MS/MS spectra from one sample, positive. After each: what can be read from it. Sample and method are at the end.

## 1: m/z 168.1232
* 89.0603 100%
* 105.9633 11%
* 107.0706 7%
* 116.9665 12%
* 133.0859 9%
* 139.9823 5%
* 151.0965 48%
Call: Ion C6H18NO4+, likely [M+NH4]+ of C6H14O4; structure open. (p = 0.99). Retention time: 209 s.
Chance of each structure for C6H14O4 [M+NH4]+: Triethylene glycol, OCCOCCOCCO: 0.55; none of these: 0.45
Fragment ions: 151.0965 = C6H15O4+; 133.0859 = C6H13O3+; 107.0706 = C4H11O3+; 89.0603 = C4H9O2+

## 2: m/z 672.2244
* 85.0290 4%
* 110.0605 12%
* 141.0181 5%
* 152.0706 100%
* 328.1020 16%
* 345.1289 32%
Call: Ion formula C28H38N3O16+; adduct and structure open. This ion alone may not settle the call. (p = 0.97). Retention time: 212 s.
Fragment ions: 345.1289 = C26H17O+; 152.0706 = C8H10NO2+; 141.0181 = C6H5O4+; 110.0605 = C6H8NO+; 85.0290 = C4H5O2+

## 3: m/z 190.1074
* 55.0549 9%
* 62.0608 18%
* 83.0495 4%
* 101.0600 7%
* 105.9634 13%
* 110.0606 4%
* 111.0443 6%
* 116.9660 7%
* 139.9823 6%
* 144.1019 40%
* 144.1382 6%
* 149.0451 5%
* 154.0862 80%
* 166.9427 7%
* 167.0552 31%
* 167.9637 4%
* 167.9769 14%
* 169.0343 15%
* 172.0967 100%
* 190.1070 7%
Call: Ion formula C8H16NO4+; adduct and structure open. (p = 1.00). Retention time: 255 s.
Fragment ions: 190.1070 = C8H16NO4+ precursor; 172.0967 = C8H14NO3+; 154.0862 = C8H12NO2+; 144.1019 = C7H14NO2+; 111.0443 = C6H7O2+; 110.0606 = C6H8NO+; 101.0600 = C5H9O2+; 83.0495 = C5H7O+; 62.0608 = C2H8NO+; 55.0549 = C4H7+

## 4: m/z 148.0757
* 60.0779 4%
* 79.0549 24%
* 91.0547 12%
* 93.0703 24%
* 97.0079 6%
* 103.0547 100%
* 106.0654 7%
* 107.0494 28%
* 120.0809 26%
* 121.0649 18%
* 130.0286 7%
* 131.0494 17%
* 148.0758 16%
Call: Ion formula C9H10NO+; adduct and structure open. (p = 1.00). Retention time: 238 s.
Fragment ions: 148.0758 = C9H10NO+ precursor; 131.0494 = C9H7O+; 121.0649 = C8H9O+; 120.0809 = C8H10N+; 107.0494 = C7H7O+; 106.0654 = C7H8N+; 103.0547 = C8H7+; 93.0703 = C7H9+; 91.0547 = C7H7+; 79.0549 = C6H7+

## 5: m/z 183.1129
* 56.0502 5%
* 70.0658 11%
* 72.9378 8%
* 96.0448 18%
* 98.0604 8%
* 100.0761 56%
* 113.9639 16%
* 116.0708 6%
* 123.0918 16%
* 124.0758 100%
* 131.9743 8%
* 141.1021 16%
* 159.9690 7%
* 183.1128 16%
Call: Ion formula C9H15N2O2+; adduct and structure open. (p = 0.97). Retention time: 249 s.
Chance of each structure for C9H14N2O2 [M+H]+: CC(=O)NCCCN1CC=CC1=O (in silico): 0.09; CC#CC(=O)NCCCNC(C)=O (in silico): 0.04; none of these: 0.87
Fragment ions: 183.1128 = C9H15N2O2+ precursor; 141.1021 = C7H13N2O+; 124.0758 = C7H10NO+; 123.0918 = C7H11N2+; 116.0708 = C5H10NO2+; 100.0761 = C5H10NO+; 98.0604 = C5H8NO+; 96.0448 = C5H6NO+; 70.0658 = C4H8N+; 56.0502 = C3H6N+

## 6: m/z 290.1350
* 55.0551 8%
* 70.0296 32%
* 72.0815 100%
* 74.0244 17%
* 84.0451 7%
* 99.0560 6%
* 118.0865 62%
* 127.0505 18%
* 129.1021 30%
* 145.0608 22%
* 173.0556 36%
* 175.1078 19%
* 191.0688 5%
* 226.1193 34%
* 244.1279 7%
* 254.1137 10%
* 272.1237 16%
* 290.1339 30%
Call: Ion C11H20N3O6+, likely [M+H]+ of C11H19N3O6; structure open. (p = 0.98). Retention time: 194 s.
Chance of each structure for C11H19N3O6 [M+H]+: Asp-Gly-Val, CC(C)C(NC(=O)CNC(=O)C(N)CC(=O)O)C(=O)O: 0.14; CC(C)C(NC(=O)CNC(=O)CC(N)C(=O)O)C(=O)O (in silico): 0.04; none of these: 0.82
Fragment ions: 290.1339 = C11H20N3O6+ precursor; 254.1137 = C11H16N3O4+; 226.1193 = C10H16N3O3+; 175.1078 = C7H15N2O3+; 173.0556 = C6H9N2O4+; 145.0608 = C5H9N2O3+; 129.1021 = C6H13N2O+; 127.0505 = C5H7N2O2+; 118.0865 = C5H12NO2+; 99.0560 = C4H7N2O+; 84.0451 = C4H6NO+; 74.0244 = C2H4NO2+; 72.0815 = C4H10N+; 70.0296 = C3H4NO+; 55.0551 = C4H7+

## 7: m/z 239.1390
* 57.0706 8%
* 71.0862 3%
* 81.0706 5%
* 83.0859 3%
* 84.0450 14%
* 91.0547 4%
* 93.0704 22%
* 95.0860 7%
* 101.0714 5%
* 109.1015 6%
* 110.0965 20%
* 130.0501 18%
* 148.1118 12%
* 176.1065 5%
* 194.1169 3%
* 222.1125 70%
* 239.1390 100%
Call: Ion formula C12H19N2O3+; adduct and structure open. (p = 0.99). Retention time: 210 s.
Fragment ions: 239.1390 = C12H19N2O3+ precursor; 222.1125 = C12H16NO3+; 148.1118 = C10H14N+; 130.0501 = C5H8NO3+; 110.0965 = C7H12N+; 109.1015 = C8H13+; 101.0714 = C4H9N2O+; 95.0860 = C7H11+; 93.0704 = C7H9+; 91.0547 = C7H7+; 84.0450 = C4H6NO+; 83.0859 = C6H11+; 81.0706 = C6H9+; 71.0862 = C5H11+; 57.0706 = C4H9+

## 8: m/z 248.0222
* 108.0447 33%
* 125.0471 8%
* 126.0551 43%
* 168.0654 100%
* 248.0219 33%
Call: Ion C8H10NO6S+, likely [M+H]+ of C8H9NO6S; structure open. (p = 0.99). Retention time: 258 s.
Chance of each structure for C8H9NO6S [M+H]+: (5-acetamido-2-hydroxyphenyl) hydrogen sulfate, CC(=O)Nc1ccc(O)c(OS(=O)(=O)O)c1: 0.30; CC(=O)Nc1ccc(OS(=O)(=O)O)c(O)c1 (in silico): 0.08; 4-(acetylamino)-3-hydroxyphenyl hydrogen sulfate, CC(=O)Nc1ccc(OS(=O)(=O)O)cc1O: 0.05; none of these: 0.57
Fragment ions: 248.0219 = C8H10NO6S+ precursor; 168.0654 = C8H10NO3+; 126.0551 = C6H8NO2+; 108.0447 = C6H6NO+

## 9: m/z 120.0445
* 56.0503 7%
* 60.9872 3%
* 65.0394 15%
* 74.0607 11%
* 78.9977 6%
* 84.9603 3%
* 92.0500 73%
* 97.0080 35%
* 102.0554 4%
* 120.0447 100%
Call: Ion formula C7H6NO+; adduct and structure open. Possibly formed in the source. (p = 0.97). Retention time: 214 s.
Fragment ions: 120.0447 = C7H6NO+ precursor; 92.0500 = C6H6N+; 65.0394 = C5H5+

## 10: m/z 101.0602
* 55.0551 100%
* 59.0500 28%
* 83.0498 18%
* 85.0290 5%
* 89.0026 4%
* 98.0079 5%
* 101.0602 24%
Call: Ion C5H9O2+, likely [M+H]+ of C5H8O2; structure open. (p = 0.95). Retention time: 202 s.
Chance of each structure for C5H8O2 [M+H]+: 5-valerolactone, O=C1CCCCO1: 0.47; pent-2-enoic acid, CCC=CC(=O)O: 0.09; 4-ethyloxetan-2-one, CCC1CC(=O)O1: 0.05; none of these: 0.39
Fragment ions: 101.0602 = C5H9O2+ precursor; 85.0290 = C4H5O2+; 83.0498 = C5H7O+; 59.0500 = C3H7O+; 55.0551 = C4H7+

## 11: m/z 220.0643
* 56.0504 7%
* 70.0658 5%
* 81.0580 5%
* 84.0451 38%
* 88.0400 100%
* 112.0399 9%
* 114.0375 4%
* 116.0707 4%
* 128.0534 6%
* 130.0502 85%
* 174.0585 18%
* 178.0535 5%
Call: Ion C8H14NO4S+, likely [M+H]+ of C8H13NO4S; structure open. (p = 0.96). Retention time: 176 s.
Chance of each structure for C8H13NO4S [M+H]+: N-acetylalliin, C=CCS(=O)CC(NC(C)=O)C(=O)O: 0.13; none of these: 0.87
Fragment ions: 178.0535 = C6H12NO3S+; 174.0585 = C7H12NO2S+; 130.0502 = C5H8NO3+; 128.0534 = C6H10NS+; 116.0707 = C5H10NO2+; 114.0375 = C5H8NS+; 112.0399 = C5H6NO2+; 88.0400 = C3H6NO2+; 84.0451 = C4H6NO+; 70.0658 = C4H8N+; 56.0504 = C3H6N+

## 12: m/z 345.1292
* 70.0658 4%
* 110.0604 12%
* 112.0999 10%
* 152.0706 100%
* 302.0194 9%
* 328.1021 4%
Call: Acetaminophen glucuronide, CC(=O)Nc1ccc(OC2OC(C(=O)O)C(O)C(O)C2O)cc1 or a close isomer (C14H17NO8, [M+NH4]+). (p = 0.95). Retention time: 224 s.
Chance of each structure for C14H17NO8 [M+NH4]+: Acetaminophen glucuronide, CC(=O)Nc1ccc(OC2OC(C(=O)O)C(O)C(O)C2O)cc1: 0.46; none of these: 0.54
Fragment ions: 152.0706 = C8H10NO2+; 110.0604 = C6H8NO+; 70.0658 = C4H8N+

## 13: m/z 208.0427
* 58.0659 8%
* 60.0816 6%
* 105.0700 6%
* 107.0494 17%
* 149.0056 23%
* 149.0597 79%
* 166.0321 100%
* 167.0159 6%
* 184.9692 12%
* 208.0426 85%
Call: Ion formula C10H10NO2S+; adduct and structure open. (p = 1.00). Retention time: 259 s.
Fragment ions: 208.0426 = C10H10NO2S+ precursor; 167.0159 = C8H7O2S+; 166.0321 = C8H8NOS+; 149.0597 = C9H9O2+; 149.0056 = C8H5OS+; 107.0494 = C7H7O+; 105.0700 = C8H9+

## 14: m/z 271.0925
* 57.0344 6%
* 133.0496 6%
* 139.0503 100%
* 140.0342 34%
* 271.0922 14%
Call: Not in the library, but it fragments like 5-Methyluridine (Cc1cn(C2OC(CO)C(O)C2O)c(=O)[nH]c1=O) offset by +12.0000 = +C. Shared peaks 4, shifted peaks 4. That gives C11H14N2O6 ([M+H]+). The formula is firmer than the structure. Retention time: 209 s.
Fragment ions: 271.0922 = C11H15N2O6+ precursor; 139.0503 = C6H7N2O2+; 133.0496 = C5H9O4+; 57.0344 = C3H5O+

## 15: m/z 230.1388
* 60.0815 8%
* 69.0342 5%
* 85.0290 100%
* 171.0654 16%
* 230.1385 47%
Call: acylcarnitine; CAR 4:1; C11H19NO4; [M+H]+. Double-bond position and branching are not determined. Retention time: 202 s.
Fragment ions: 230.1385 = C11H20NO4+ precursor; 171.0654 = C8H11O4+; 85.0290 = C4H5O2+; 69.0342 = C4H5O+; 60.0815 = C3H10N+

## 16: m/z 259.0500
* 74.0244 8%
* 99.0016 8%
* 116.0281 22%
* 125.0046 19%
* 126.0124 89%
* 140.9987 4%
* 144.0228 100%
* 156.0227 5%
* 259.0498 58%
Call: Ion C8H11N4O4S+, likely [M+H]+ of C8H10N4O4S; structure open. (p = 0.95). Retention time: 171 s.
Chance of each structure for C8H10N4O4S [M+H]+: CON=C(C(=O)NCC(=O)O)c1csc(N)n1 (in silico): 0.20; Nc1nc(C(C=O)=NOCC(N)C(=O)O)cs1: 0.04; none of these: 0.76
Fragment ions: 259.0498 = C8H11N4O4S+ precursor; 156.0227 = C5H6N3OS+; 144.0228 = C4H6N3OS+; 126.0124 = C4H4N3S+; 125.0046 = C4H3N3S+•; 116.0281 = C3H6N3S+; 99.0016 = C3H3N2S+; 74.0244 = C2H4NO2+

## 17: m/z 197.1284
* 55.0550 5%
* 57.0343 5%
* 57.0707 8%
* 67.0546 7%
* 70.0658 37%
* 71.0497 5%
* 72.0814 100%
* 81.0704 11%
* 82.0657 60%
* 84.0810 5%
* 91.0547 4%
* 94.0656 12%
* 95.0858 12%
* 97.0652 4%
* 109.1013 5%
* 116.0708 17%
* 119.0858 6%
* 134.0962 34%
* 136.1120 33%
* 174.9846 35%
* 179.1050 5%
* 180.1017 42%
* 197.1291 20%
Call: Ion formula C10H17N2O2+; adduct and structure open. (p = 1.00). Retention time: 246 s.
Fragment ions: 197.1291 = C10H17N2O2+ precursor; 180.1017 = C10H14NO2+; 136.1120 = C9H14N+; 134.0962 = C9H12N+; 119.0858 = C9H11+; 116.0708 = C5H10NO2+; 109.1013 = C8H13+; 97.0652 = C6H9O+; 95.0858 = C7H11+; 94.0656 = C6H8N+; 91.0547 = C7H7+; 84.0810 = C5H10N+; 82.0657 = C5H8N+; 81.0704 = C6H9+; 72.0814 = C4H10N+; 71.0497 = C4H7O+; 70.0658 = C4H8N+; 67.0546 = C5H7+; 57.0707 = C4H9+; 57.0343 = C3H5O+; 55.0550 = C4H7+

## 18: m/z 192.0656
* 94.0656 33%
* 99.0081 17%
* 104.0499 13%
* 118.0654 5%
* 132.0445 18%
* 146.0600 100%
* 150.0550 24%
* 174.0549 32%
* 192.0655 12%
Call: Ion formula C10H10NO3+; adduct and structure open. (p = 1.00). Retention time: 212 s.
Fragment ions: 192.0655 = C10H10NO3+ precursor; 174.0549 = C10H8NO2+; 150.0550 = C8H8NO2+; 146.0600 = C9H8NO+; 132.0445 = C8H6NO+; 118.0654 = C8H8N+; 104.0499 = C7H6N+; 99.0081 = C4H3O3+; 94.0656 = C6H8N+

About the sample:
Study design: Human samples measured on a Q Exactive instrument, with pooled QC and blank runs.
Sample: method: Q Exactive; run type: pooled QC
Title: data grenoble-08-06-2020-blabla
